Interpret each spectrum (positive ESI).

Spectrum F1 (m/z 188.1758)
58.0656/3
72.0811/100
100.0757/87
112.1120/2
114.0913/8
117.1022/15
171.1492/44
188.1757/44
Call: Level 2: N1-Acetylspermidine | C9H21N3O | [M+H]+ | CC(=O)NCCCNCCCCN. Belongs to Organic acids and derivatives > Carboximidic acids and derivatives. Eluted at 0.3 min.
Fragment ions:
- 188.1757 = C9H22N3O+ (precursor)
- 171.1492 = C9H19N2O+ loss of NH3
- 117.1022 = C5H13N2O+ loss of C4H9N
- 114.0913 = C6H12NO+ loss of C3H10N2
- 112.1120 = C7H14N+ loss of C2H8N2O
- 100.0757 = C5H10NO+ loss of C4H12N2
- 72.0811 = C4H10N+
- 58.0656 = C3H8N+

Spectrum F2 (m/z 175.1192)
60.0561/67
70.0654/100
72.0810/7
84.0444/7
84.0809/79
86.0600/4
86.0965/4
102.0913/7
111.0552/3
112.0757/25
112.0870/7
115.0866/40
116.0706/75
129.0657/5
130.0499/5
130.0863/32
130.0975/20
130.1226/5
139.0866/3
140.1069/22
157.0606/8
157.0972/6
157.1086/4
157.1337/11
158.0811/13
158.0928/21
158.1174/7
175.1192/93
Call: C6H14N4O2, [M+H]+: Arginine or an isomer (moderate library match). N=C(N)NCCCC(N)C(=O)O. Compound class: Carboxylic acids and derivatives. Eluted at 0.3 min.
Fragment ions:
- 175.1192 = C6H15N4O2+ (precursor)
- 158.0928 = C6H12N3O2+ loss of NH3
- 157.1086 = C6H13N4O+ loss of H2O
- 130.0975 = C5H12N3O+ loss of CH3NO
- 116.0706 = C5H10NO2+ loss of CH5N3
- 115.0866 = C5H11N2O+ loss of CH4N2O
- 112.0870 = C5H10N3+ loss of CH5NO2
- 72.0810 = C4H10N+
- 70.0654 = C4H8N+

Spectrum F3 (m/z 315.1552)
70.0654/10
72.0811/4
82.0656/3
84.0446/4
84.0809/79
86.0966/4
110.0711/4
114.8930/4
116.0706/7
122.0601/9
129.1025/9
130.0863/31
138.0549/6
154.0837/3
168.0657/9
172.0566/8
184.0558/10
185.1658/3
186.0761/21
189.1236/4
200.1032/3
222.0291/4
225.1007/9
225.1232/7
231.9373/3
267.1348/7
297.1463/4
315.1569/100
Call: Ion formula C14H23N2O6+; adduct and structure open. Likely class: Carboxylic acids and derivatives. Eluted at 0.3 min.
Fragment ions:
- 315.1569 = C14H23N2O6+ (precursor)
- 267.1348 = C13H19N2O4+ loss of CH4O2
- 225.1232 = C11H17N2O3+ loss of C3H6O3
- 189.1236 = C8H17N2O3+
- 186.0761 = C8H12NO4+
- 185.1658 = C10H21N2O+
- 168.0657 = C8H10NO3+
- 138.0549 = C7H8NO2+
- 130.0863 = C6H12NO2+
- 129.1025 = C6H13N2O+
- 122.0601 = C7H8NO+
- 116.0706 = C5H10NO2+
- 86.0966 = C5H12N+
- 84.0809 = C5H10N+
- 84.0446 = C4H6NO+
- 82.0656 = C5H8N+
- 72.0811 = C4H10N+
- 70.0654 = C4H8N+

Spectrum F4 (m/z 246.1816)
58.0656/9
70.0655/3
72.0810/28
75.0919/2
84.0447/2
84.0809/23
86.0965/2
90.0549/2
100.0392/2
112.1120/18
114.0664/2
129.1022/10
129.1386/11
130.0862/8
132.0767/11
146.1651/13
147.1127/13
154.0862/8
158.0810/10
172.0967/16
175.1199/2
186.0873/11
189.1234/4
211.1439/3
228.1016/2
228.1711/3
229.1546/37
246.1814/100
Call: C11H24N3O3+; most likely C11H23N3O3 as [M+H]+. No structure assigned. Likely class: Carboxylic acids and derivatives. Eluted at 0.3 min.
Fragment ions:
- 246.1814 = C11H24N3O3+ (precursor)
- 229.1546 = C11H21N2O3+ loss of NH3
- 228.1711 = C11H22N3O2+ loss of H2O
- 211.1439 = C11H19N2O2+ loss of H2O + NH3
- 189.1234 = C8H17N2O3+ loss of C3H7N
- 172.0967 = C8H14NO3+ loss of C3H10N2
- 158.0810 = C7H12NO3+ loss of C4H12N2
- 154.0862 = C8H12NO2+ loss of C3H12N2O
- 147.1127 = C6H15N2O2+ loss of C5H9NO
- 146.1651 = C7H20N3+
- 132.0767 = C4H10N3O2+
- 130.0862 = C6H12NO2+
- 129.1386 = C7H17N2+
- 129.1022 = C6H13N2O+
- 114.0664 = C4H8N3O+
- 112.1120 = C7H14N+
- 100.0392 = C4H6NO2+
- 90.0549 = C3H8NO2+
- 86.0965 = C5H12N+
- 84.0809 = C5H10N+
- 84.0447 = C4H6NO+
- 75.0919 = C3H11N2+
- 72.0810 = C4H10N+
- 70.0655 = C4H8N+
- 58.0656 = C3H8N+
Structure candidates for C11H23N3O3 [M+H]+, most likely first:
- N8-succinylspermidine, NCCCNCCCCNC(=O)CCC(=O)O, p=45%
- other, p=55%

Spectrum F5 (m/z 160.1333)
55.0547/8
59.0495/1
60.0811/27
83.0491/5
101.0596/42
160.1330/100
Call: Ion formula C8H18NO2+; adduct and structure open. Eluted at 0.3 min.
Fragment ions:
- 160.1330 = C8H18NO2+ (precursor)
- 101.0596 = C5H9O2+ loss of C3H9N
- 83.0491 = C5H7O+ loss of C3H11NO
- 60.0811 = C3H10N+
- 55.0547 = C4H7+

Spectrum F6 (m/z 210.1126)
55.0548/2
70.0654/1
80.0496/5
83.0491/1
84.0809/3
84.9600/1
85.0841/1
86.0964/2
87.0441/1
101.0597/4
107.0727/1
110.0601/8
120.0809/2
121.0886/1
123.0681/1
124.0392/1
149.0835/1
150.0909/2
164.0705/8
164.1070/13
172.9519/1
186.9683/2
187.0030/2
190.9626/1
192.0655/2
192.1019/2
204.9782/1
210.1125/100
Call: Ion formula C11H16NO3+; adduct and structure open. Eluted at 0.3 min.
Fragment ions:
- 210.1125 = C11H16NO3+ (precursor)
- 192.1019 = C11H14NO2+ loss of H2O
- 164.1070 = C10H14NO+ loss of CH2O2
- 164.0705 = C9H10NO2+ loss of C2H6O
- 150.0909 = C9H12NO+ loss of C2H4O2
- 124.0392 = C6H6NO2+ loss of C5H10O
- 123.0681 = C7H9NO+•
- 120.0809 = C8H10N+ loss of C3H6O3
- 110.0601 = C6H8NO+
- 101.0597 = C5H9O2+
- 87.0441 = C4H7O2+
- 86.0964 = C5H12N+
- 84.0809 = C5H10N+
- 83.0491 = C5H7O+
- 80.0496 = C5H6N+
- 70.0654 = C4H8N+
- 55.0548 = C4H7+

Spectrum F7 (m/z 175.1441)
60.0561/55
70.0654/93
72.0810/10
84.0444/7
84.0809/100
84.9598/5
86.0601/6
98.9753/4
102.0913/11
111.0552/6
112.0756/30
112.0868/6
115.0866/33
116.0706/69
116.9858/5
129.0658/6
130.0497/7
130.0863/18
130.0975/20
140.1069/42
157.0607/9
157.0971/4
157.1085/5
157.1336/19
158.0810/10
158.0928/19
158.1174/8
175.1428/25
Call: Ion formula C8H19N2O2+; adduct and structure open. Likely class: Carboxylic acids and derivatives. Eluted at 0.3 min.
Fragment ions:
- 175.1428 = C8H19N2O2+ (precursor)
- 158.1174 = C8H16NO2+ loss of NH3
- 157.1336 = C8H17N2O+ loss of H2O
- 140.1069 = C8H14NO+ loss of H2O + NH3
- 130.0863 = C6H12NO2+ loss of C2H7N
- 116.0706 = C5H10NO2+ loss of C3H9N
- 115.0866 = C5H11N2O+ loss of C3H8O
- 112.0756 = C6H10NO+ loss of C2H9NO
- 102.0913 = C5H12NO+ loss of C3H7NO
- 86.0601 = C4H8NO+ loss of C4H11NO
- 84.0809 = C5H10N+ loss of C3H9NO2
- 84.0444 = C4H6NO+ loss of C4H13NO
- 72.0810 = C4H10N+
- 70.0654 = C4H8N+

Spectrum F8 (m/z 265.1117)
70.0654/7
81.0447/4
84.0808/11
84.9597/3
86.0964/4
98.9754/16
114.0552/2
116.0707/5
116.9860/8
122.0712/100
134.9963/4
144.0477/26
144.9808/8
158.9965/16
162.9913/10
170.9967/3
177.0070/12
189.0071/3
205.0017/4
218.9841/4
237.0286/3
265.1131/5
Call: Ion formula C12H17N4OS+; adduct and structure open. Likely class: Diazines. Eluted at 0.3 min.
Fragment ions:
- 265.1131 = C12H17N4OS+ (precursor)
- 144.0477 = C6H10NOS+
- 122.0712 = C6H8N3+
- 84.0808 = C5H10N+
- 70.0654 = C4H8N+

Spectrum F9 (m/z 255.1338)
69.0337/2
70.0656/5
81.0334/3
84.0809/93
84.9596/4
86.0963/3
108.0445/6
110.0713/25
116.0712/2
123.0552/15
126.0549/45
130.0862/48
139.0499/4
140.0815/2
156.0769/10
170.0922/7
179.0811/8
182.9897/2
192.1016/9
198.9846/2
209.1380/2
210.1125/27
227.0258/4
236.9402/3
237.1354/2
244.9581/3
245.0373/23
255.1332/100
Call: C12H19N2O4+; most likely C12H18N2O4 as [M+H]+. No structure assigned. Likely class: Carboxylic acids and derivatives. Eluted at 0.3 min.
Fragment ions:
- 255.1332 = C12H19N2O4+ (precursor)
- 210.1125 = C11H16NO3+ loss of CH3NO
- 192.1016 = C11H14NO2+ loss of CH5NO2
- 179.0811 = C9H11N2O2+ loss of C3H8O2
- 139.0499 = C6H7N2O2+
- 130.0862 = C6H12NO2+
- 126.0549 = C6H8NO2+
- 123.0552 = C6H7N2O+
- 108.0445 = C6H6NO+
- 84.0809 = C5H10N+
- 70.0656 = C4H8N+
Structure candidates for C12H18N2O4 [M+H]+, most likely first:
- Pyridosine, Cc1cc(=O)c(O)cn1CCCCC(N)C(=O)O, p=30%
- Cc1c(O)c(=O)ccn1CCCCC(N)C(=O)O, p=7%
- NC(CCCC[n+]1cc([O-])cc(CO)c1)C(=O)O, p=6%
- Furosine, NC(CCCCNCC(=O)c1ccco1)C(=O)O, p=3%
- Cc1cc(O)cc(=O)n1CCCCC(N)C(=O)O (in silico), p=3%
- other, p=51%

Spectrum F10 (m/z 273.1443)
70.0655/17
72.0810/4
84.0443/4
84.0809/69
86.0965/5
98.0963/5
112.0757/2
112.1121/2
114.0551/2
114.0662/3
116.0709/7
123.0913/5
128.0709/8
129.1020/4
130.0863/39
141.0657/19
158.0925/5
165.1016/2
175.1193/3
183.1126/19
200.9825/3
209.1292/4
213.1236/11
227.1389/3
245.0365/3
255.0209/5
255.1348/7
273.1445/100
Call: Best ion formula, uncertain: C12H21N2O5+. This ion alone may not settle the call. Eluted at 0.3 min.
Fragment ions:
- 273.1445 = C12H21N2O5+ (precursor)
- 255.1348 = C12H19N2O4+ loss of H2O
- 227.1389 = C11H19N2O3+ loss of CH2O2
- 213.1236 = C10H17N2O3+ loss of C2H4O2
- 209.1292 = C11H17N2O2+ loss of CH2O2 + H2O
- 183.1126 = C9H15N2O2+ loss of C3H6O3
- 141.0657 = C6H9N2O2+
- 130.0863 = C6H12NO2+
- 129.1020 = C6H13N2O+
- 128.0709 = C6H10NO2+
- 123.0913 = C7H11N2+
- 116.0709 = C5H10NO2+
- 98.0963 = C6H12N+
- 86.0965 = C5H12N+
- 84.0809 = C5H10N+
- 84.0443 = C4H6NO+
- 72.0810 = C4H10N+
- 70.0655 = C4H8N+

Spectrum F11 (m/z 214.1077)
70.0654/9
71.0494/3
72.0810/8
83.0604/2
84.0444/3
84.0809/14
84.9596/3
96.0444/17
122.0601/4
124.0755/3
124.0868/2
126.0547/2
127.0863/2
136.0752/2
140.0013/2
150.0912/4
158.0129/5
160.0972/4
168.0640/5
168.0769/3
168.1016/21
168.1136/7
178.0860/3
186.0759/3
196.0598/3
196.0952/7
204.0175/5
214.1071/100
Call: Ion formula C10H16NO4+; adduct and structure open. Eluted at 0.4 min.
Fragment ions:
- 214.1071 = C10H16NO4+ (precursor)
- 186.0759 = C8H12NO4+ loss of C2H4
- 178.0860 = C10H12NO2+ loss of 2 H2O
- 168.1016 = C9H14NO2+ loss of CH2O2
- 160.0972 = C7H14NO3+ loss of C3H2O
- 150.0912 = C9H12NO+ loss of CH2O2 + H2O
- 136.0752 = C8H10NO+ loss of C2H6O3
- 126.0547 = C6H8NO2+ loss of C4H8O2
- 124.0755 = C7H10NO+ loss of C3H6O3
- 122.0601 = C7H8NO+ loss of C3H8O3
- 96.0444 = C5H6NO+
- 84.0809 = C5H10N+
- 84.0444 = C4H6NO+
- 72.0810 = C4H10N+
- 71.0494 = C4H7O+
- 70.0654 = C4H8N+
Structure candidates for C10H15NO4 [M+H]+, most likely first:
- kainic acid, C=C(C)C1CNC(C(=O)O)C1CC(=O)O, p=11%
- other, p=89%

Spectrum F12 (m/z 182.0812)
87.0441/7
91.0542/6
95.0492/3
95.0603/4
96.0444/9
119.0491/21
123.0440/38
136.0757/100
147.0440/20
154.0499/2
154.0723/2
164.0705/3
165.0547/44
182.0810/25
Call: Tyrosine, C9H11NO3, [M+H]+, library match (level 2). SMILES NC(Cc1ccc(O)cc1)C(=O)O Stereochemistry is not determined. Belongs to Organic acids and derivatives / Carboxylic acids and derivatives. Eluted at 0.4 min.
Fragment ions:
- 182.0810 = C9H12NO3+ (precursor)
- 165.0547 = C9H9O3+ loss of NH3
- 147.0440 = C9H7O2+ loss of H2O + NH3
- 136.0757 = C8H10NO+ loss of CH2O2
- 123.0440 = C7H7O2+ loss of C2H5NO
- 119.0491 = C8H7O+ loss of CH5NO2
- 95.0492 = C6H7O+ loss of C3H5NO2
- 91.0542 = C7H7+ loss of C2H5NO3

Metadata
Source: Homo sapiens
Instrument: Q Exactive
Sample: time: 14 days before diet; treatment: Rox diet; material: feces; clinical group: rheumatoid arthritis
Title: Pilot Data - Human Rheumatoid arthritis
